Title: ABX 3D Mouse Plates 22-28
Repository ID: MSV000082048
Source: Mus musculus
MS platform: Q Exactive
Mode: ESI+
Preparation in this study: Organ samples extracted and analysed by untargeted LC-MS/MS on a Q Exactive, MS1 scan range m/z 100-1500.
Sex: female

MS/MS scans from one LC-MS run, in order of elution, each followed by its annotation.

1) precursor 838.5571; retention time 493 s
+++ (over 33%): 86.096 [C5H12N+], 146.982, 184.073 [C5H15NO4P+] | ++ (8 to 33%): 655.488 [C34H72O9P+ loss of C12H9NO] | + (up to 8%): 55.055, 57.070, 60.081, 67.054, 69.070, 71.073, 71.086, 79.054, 81.070 [C6H9+], 83.085, 87.100, 93.070, 95.085 [C7H11+], 97.101 [C7H13+], 104.107, 107.085, 109.101, 125.000, 185.076, 335.220, 375.250, 656.490
Annotation: The ion is C46H81NO10P+. Confidence 0.97.

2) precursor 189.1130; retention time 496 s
+++ (over 33%): 189.113 [precursor] | ++ (8 to 33%): 148.086 [C8H10N3+ loss of C2H3N], 149.082 [C7H9N4+ loss of C3H4], 172.087 [C10H10N3+ loss of NH3] | + (up to 8%): 75.110, 77.951, 168.146
Annotation: The ion is C10H13N4+. Confidence 1.00.

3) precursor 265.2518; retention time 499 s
+++ (over 33%): 69.070 [C5H9+ loss of C13H24O], 81.070 [C6H9+ loss of C12H24O], 83.086 [C6H11+ loss of C12H22O], 95.085 [C7H11+ loss of C11H22O], 97.101 [C7H13+ loss of C11H20O], 109.101 [C8H13+ loss of C10H20O], 121.101 [C9H13+ loss of C9H20O], 135.117 [C10H15+ loss of C8H18O], 247.242 [C18H31+ loss of H2O], 265.252 [precursor] | ++ (8 to 33%): 55.055 [C4H7+], 57.070 [C4H9+], 67.054 [C5H7+ loss of C13H26O], 71.086 [C5H11+ loss of C13H22O], 79.054 [C6H7+ loss of C12H26O], 93.070 [C7H9+ loss of C11H24O], 107.085 [C8H11+ loss of C10H22O], 111.117 [C8H15+ loss of C10H18O], 123.117 [C9H15+ loss of C9H18O], 149.132 [C11H17+ loss of C7H16O], 163.148 [C12H19+ loss of C6H14O], 177.163 [C13H21+ loss of C5H12O] | + (up to 8%): 85.065 [C5H9O+ loss of C13H24], 85.101 [C6H13+ loss of C12H20O], 97.065 [C6H9O+ loss of C12H24], 99.080 [C6H11O+ loss of C12H22], 111.080 [C7H11O+ loss of C11H22], 151.148 [C11H19+ loss of C7H14O]
Annotation: FA 18:1, C18H34O2, [M+H-H2O]+ (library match).

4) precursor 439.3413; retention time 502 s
+++ (over 33%): 67.054 [C5H7+], 109.101 [C8H13+], 439.341 [precursor] | ++ (8 to 33%): 57.070 [C4H9+], 71.049 [C4H7O+], 71.086 [C5H11+], 81.070 [C6H9+], 83.086 [C6H11+], 85.101 [C6H13+], 95.085 [C7H11+], 97.101 [C7H13+], 173.117 [C9H17O3+] | + (up to 8%): 69.070 [C5H9+], 91.914, 99.044, 110.104, 184.073
Annotation: Tentative composition C26H47O5+. Confidence 0.59.

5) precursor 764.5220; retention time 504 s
+++ (over 33%): 184.073 [C5H15NO4P+] | ++ (8 to 33%): 86.096 [C5H12N+], 185.077 | + (up to 8%): 60.081, 125.000, 409.130, 544.901, 609.688
Annotation: The ion is C43H75NO8P+. Likely class: Glycerophospholipids. Confidence 0.99.

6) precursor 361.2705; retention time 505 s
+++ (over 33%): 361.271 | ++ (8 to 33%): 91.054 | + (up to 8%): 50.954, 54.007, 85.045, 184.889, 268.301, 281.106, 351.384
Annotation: Not annotated.

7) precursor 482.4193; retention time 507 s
+++ (over 33%): 85.028 [C4H5O2+], 482.420 [precursor] | ++ (8 to 33%): 60.081 [C3H10N+] | + (up to 8%): 57.070, 57.938, 69.070, 71.086, 85.101, 107.844, 144.102, 248.142, 332.199, 341.305, 361.048
Annotation: The ion is C29H56NO4+. Likely class: Fatty Acyls. Confidence 0.97.

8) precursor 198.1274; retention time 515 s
+++ (over 33%): 91.054 [C7H7+ loss of C7H9N] | ++ (8 to 33%): 74.097, 115.964, 133.975, 198.127 [precursor] | + (up to 8%): 74.938, 100.076, 106.066
Annotation: The ion is C14H16N+. Confidence 0.97.

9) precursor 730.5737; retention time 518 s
+++ (over 33%): 184.073 [C5H15NO4P+], 339.289 [C21H39O3+] | ++ (8 to 33%): 67.055 [C5H7+], 69.070 [C5H9+], 81.070 [C6H9+], 83.086 [C6H11+], 95.086 [C7H11+], 294.315 [C20H40N+], 367.322, 392.293 | + (up to 8%): 79.054 [C6H7+], 98.916, 121.101 [C9H13+], 122.987, 233.201
Annotation: The ion is C41H81NO7P+. Confidence 1.00.

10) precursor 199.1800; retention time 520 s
+++ (over 33%): 74.097 [C4H12N+ loss of C7H11NO], 199.180 [precursor] | ++ (8 to 33%): 91.054 [C7H7+ loss of C4H16N2O], 100.076 [C5H10NO+ loss of C6H13N], 117.959, 158.154 [C9H20NO+ loss of C2H3N] | + (up to 8%): 83.085 [C6H11+ loss of C5H12N2O], 92.057, 135.970
Annotation: Ion C11H23N2O+, likely [M+H]+ of C11H22N2O; structure open. Likely class: Organic carbonic acids and derivatives. Confidence 0.95.
Possible structures for C11H22N2O [M+H]+ (probability): 0.38 3-cyclohexyl-1,1-diethylurea, CCN(CC)C(=O)NC1CCCCC1; 0.62 none of these

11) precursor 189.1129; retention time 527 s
+++ (over 33%): 189.113 [precursor] | ++ (8 to 33%): 148.086 [C8H10N3+ loss of C2H3N], 172.087 [C10H10N3+ loss of NH3] | + (up to 8%): 77.898, 107.060 [C6H7N2+ loss of C4H6N2], 173.082 [C9H9N4+ loss of CH4]
Annotation: The ion is C10H13N4+. Confidence 1.00.

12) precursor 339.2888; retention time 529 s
+++ (over 33%): 69.070 [C5H9+], 81.070 [C6H9+], 83.086 [C6H11+], 95.085 [C7H11+], 97.101 [C7H13+], 121.101 [C9H13+], 339.288 [precursor] | ++ (8 to 33%): 55.055 [C4H7+], 57.034 [C3H5O+], 57.070 [C4H9+], 67.054 [C5H7+], 71.086 [C5H11+], 107.085 [C8H11+], 109.101 [C8H13+], 111.081 [C7H11O+], 111.117 [C8H15+], 135.117 [C10H15+], 149.132 [C11H17+ loss of C10H22O3] | + (up to 8%): 79.054 [C6H7+], 85.101 [C6H13+], 88.091, 93.070 [C7H9+]
Annotation: Ion C21H39O3+, likely [M+H-H2O]+ of C21H40O4; structure open. Confidence 0.98.

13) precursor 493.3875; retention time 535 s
+++ (over 33%): 67.054 [C5H7+], 109.101 [C8H13+] | ++ (8 to 33%): 69.070 [C5H9+], 81.070 [C6H9+], 83.085 [C6H11+], 95.085 [C7H11+], 97.101 [C7H13+], 121.101 [C9H13+], 173.117 [C9H17O3+], 415.176, 493.394 | + (up to 8%): 55.055 [C4H7+], 57.034 [C3H5O+], 71.085 [C5H11+], 93.070 [C7H9+], 133.939, 260.945
Annotation: The ion is C30H53O5+. Confidence 0.92.

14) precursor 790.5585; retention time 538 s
+++ (over 33%): 184.073 [C5H15NO4P+] | ++ (8 to 33%): 86.096 [C5H12N+], 185.077 | + (up to 8%): 57.070, 60.081, 67.054, 69.070, 71.086, 81.070, 83.085, 85.101, 95.085 [C7H11+], 97.101, 109.101, 121.101, 124.999 [C2H6O4P+], 186.078, 605.550 [C39H73O4+ loss of C3H8NO6P]
Annotation: Ion C42H81NO10P+, likely [M+H]+ of C42H80NO10P; structure open. Likely class: Glycerophospholipids. Confidence 0.92.

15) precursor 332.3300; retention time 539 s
+++ (over 33%): 91.054 [C7H7+], 240.267 [C16H34N+ loss of C7H8], 332.330 [precursor] | ++ (8 to 33%): 58.065 [C3H8N+] | + (up to 8%): 240.247
Annotation: Benzyl-dimethyl-tetradecylammonium, CCCCCCCCCCCCCC[N+](C)(C)Cc1ccccc1 or a close isomer (C23H42N, [M]+). Confidence 0.97.
Possible structures for C23H42N [M]+ (probability): 0.97 Benzyl-dimethyl-tetradecylammonium, CCCCCCCCCCCCCC[N+](C)(C)Cc1ccccc1; 0.03 none of these

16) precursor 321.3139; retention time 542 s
+++ (over 33%): 69.070 [C5H9+], 81.070 [C6H9+], 83.085 [C6H11+], 95.085 [C7H11+], 97.101 [C7H13+], 109.101 [C8H13+], 321.314 [precursor] | ++ (8 to 33%): 55.055 [C4H7+], 57.070 [C4H9+], 67.055 [C5H7+], 111.116 [C8H15+], 121.101 [C9H13+], 123.117 [C9H15+ loss of C13H26O], 135.117 [C10H15+ loss of C12H26O], 149.132 [C11H17+ loss of C11H24O], 184.889, 303.304 [C22H39+ loss of H2O] | + (up to 8%): 93.069 [C7H9+], 137.132 [C10H17+ loss of C12H24O], 282.699
Annotation: The ion is C22H41O+. Confidence 1.00.

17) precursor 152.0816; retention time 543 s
+++ (over 33%): 110.071 [C5H8N3+ loss of C2H2O], 152.081 [precursor] | ++ (8 to 33%): 83.060 [C4H7N2+ loss of C3H3NO], 88.004, 111.055 [C5H7N2O+ loss of C2H3N], 111.066, 111.968, 124.086 [C6H10N3+ loss of CO], 134.071 [C7H8N3+ loss of H2O], 135.055 [C7H7N2O+ loss of NH3] | + (up to 8%): 69.045 [C3H5N2+ loss of C4H5NO], 70.942, 70.958, 88.952, 89.002, 97.009, 109.076 [C6H9N2+ loss of HNCO], 111.091, 111.984, 123.092, 125.071 [C6H9N2O+ loss of HCN], 125.082, 133.076, 135.066, 141.081
Annotation: The ion is C7H10N3O+. Confidence 1.00.
Possible structures for C7H11N3O2 [M+H-H2O]+ (probability): 0.30 3-amino-4-(1H-imidazol-5-yl)butanoic acid, NC(CC(=O)O)Cc1cnc[nH]1; 0.04 1-Methyl-L-histidine, Cn1cnc(CC(N)C(=O)O)c1; 0.66 none of these

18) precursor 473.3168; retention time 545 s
+++ (over 33%): 249.067 [C13H14O3P+], 305.129 [C17H22O3P+ loss of C12H24], 361.192 [C21H30O3P+ loss of C8H16] | ++ (8 to 33%): 417.256 [C25H38O3P+ loss of C4H8] | + (up to 8%): 57.070 [C4H9+], 81.023, 106.041, 233.055, 335.374, 362.195, 412.757
Annotation: Ion C29H46O3P+, likely [M+H]+ of C29H45O3P; structure open. Likely class: Benzene and substituted derivatives. Confidence 0.92.
Possible structures for C29H45O3P [M+H]+ (probability): 0.25 CC(C)(C)c1ccc(OP(C)(=O)Oc2ccc(C(C)(C)C)cc2C(C)(C)C)c(C(C)(C)C)c1; 0.14 bis(2,4-ditert-butylphenyl) methyl phosphite, COP(Oc1ccc(C(C)(C)C)cc1C(C)(C)C)Oc1ccc(C(C)(C)C)cc1C(C)(C)C; 0.11 Cc1cc(C(C)(C)C)c(OP(O)Oc2ccc(C(C)(C)C)cc2C(C)(C)C)c(C(C)(C)C)c1; 0.50 none of these

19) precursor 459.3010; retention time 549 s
+++ (over 33%): 235.051 [C12H12O3P+], 291.114 [C16H20O3P+ loss of C12H24], 347.177 [C20H28O3P+ loss of C8H16] | ++ (8 to 33%): 57.070 [C4H9+], 403.239 [C24H36O3P+ loss of C4H8] | + (up to 8%): 95.049, 147.116, 236.055, 292.114, 348.180
Annotation: Ion C28H44O3P+, likely [M+H]+ of C28H43O3P; structure open. Confidence 0.91.
Possible structures for C28H43O3P [M+H]+ (probability): 0.49 bis(2,4-ditert-butylphenyl) hydrogen phosphite, CC(C)(C)c1ccc(OP(O)Oc2ccc(C(C)(C)C)cc2C(C)(C)C)c(C(C)(C)C)c1; 0.03 bis(3,5-ditert-butylphenyl) hydrogen phosphite, CC(C)(C)c1cc(OP(O)Oc2cc(C(C)(C)C)cc(C(C)(C)C)c2)cc(C(C)(C)C)c1; 0.03 bis(3,4-ditert-butylphenyl) hydrogen phosphite, CC(C)(C)c1ccc(OP(O)Oc2ccc(C(C)(C)C)c(C(C)(C)C)c2)cc1C(C)(C)C; 0.45 none of these

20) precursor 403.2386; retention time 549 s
+++ (over 33%): 57.070 [C4H9+], 235.051 [C12H12O3P+ loss of C12H24], 291.114 [C16H20O3P+ loss of C8H16], 347.176 [C20H28O3P+ loss of C4H8] | + (up to 8%): 54.953, 95.049, 206.946, 247.292, 292.117, 330.180
Annotation: Ion C24H36O3P+, likely [M+H]+ of C24H35O3P; structure open. Confidence 0.97.
Possible structures for C24H35O3P [M+H]+ (probability): 0.12 CC(C)(C)c1ccc(OP(O)Oc2ccc(C(C)(C)C)cc2C(C)(C)C)cc1; 0.09 CC(C)(C)c1ccc(OP(O)Oc2ccccc2C(C)(C)C)c(C(C)(C)C)c1; 0.04 CCCCOP(Oc1ccc(C(C)(C)C)cc1)Oc1ccc(C(C)(C)C)cc1 (in silico); 0.75 none of these

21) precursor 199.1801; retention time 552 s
+++ (over 33%): 74.097 [C4H12N+ loss of C7H11NO] | ++ (8 to 33%): 91.054 [C7H7+ loss of C4H16N2O], 100.075 [C5H10NO+ loss of C6H13N], 158.154 [C9H20NO+ loss of C2H3N], 199.180 [precursor] | + (up to 8%): 90.977, 92.057, 93.864, 117.959, 158.892, 188.057
Annotation: Ion C11H23N2O+, likely [M+H]+ of C11H22N2O; structure open. Confidence 0.93.
Possible structures for C11H22N2O [M+H]+ (probability): 0.38 3-cyclohexyl-1,1-diethylurea, CCN(CC)C(=O)NC1CCCCC1; 0.62 none of these

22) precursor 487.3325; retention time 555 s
+++ (over 33%): 319.144 [C18H24O3P+ loss of C12H24], 375.208 [C22H32O3P+ loss of C8H16] | ++ (8 to 33%): 263.083 [C14H16O3P+], 376.210, 431.270 [C26H40O3P+ loss of C4H8] | + (up to 8%): 53.989, 57.032, 57.070 [C4H9+], 58.063, 93.003, 219.060, 487.334 [precursor]
Annotation: Ion C30H48O3P+, likely [M+H]+ of C30H47O3P; structure open. Confidence 0.97.
Possible structures for C30H47O3P [M+H]+ (probability): 0.08 CCP(=O)(Oc1ccc(C(C)(C)C)cc1C(C)(C)C)Oc1ccc(C(C)(C)C)cc1C(C)(C)C (in silico); 0.06 bis(2,4-ditert-butyl-6-methylphenyl) hydrogen phosphite, Cc1cc(C(C)(C)C)cc(C(C)(C)C)c1OP(O)Oc1c(C)cc(C(C)(C)C)cc1C(C)(C)C; 0.04 bis(2,4-ditert-butylphenyl) ethyl phosphite, CCOP(Oc1ccc(C(C)(C)C)cc1C(C)(C)C)Oc1ccc(C(C)(C)C)cc1C(C)(C)C; 0.04 bis(2,6-ditert-butyl-4-methylphenyl) hydrogen phosphite, Cc1cc(C(C)(C)C)c(OP(O)Oc2c(C(C)(C)C)cc(C)cc2C(C)(C)C)c(C(C)(C)C)c1; 0.78 none of these
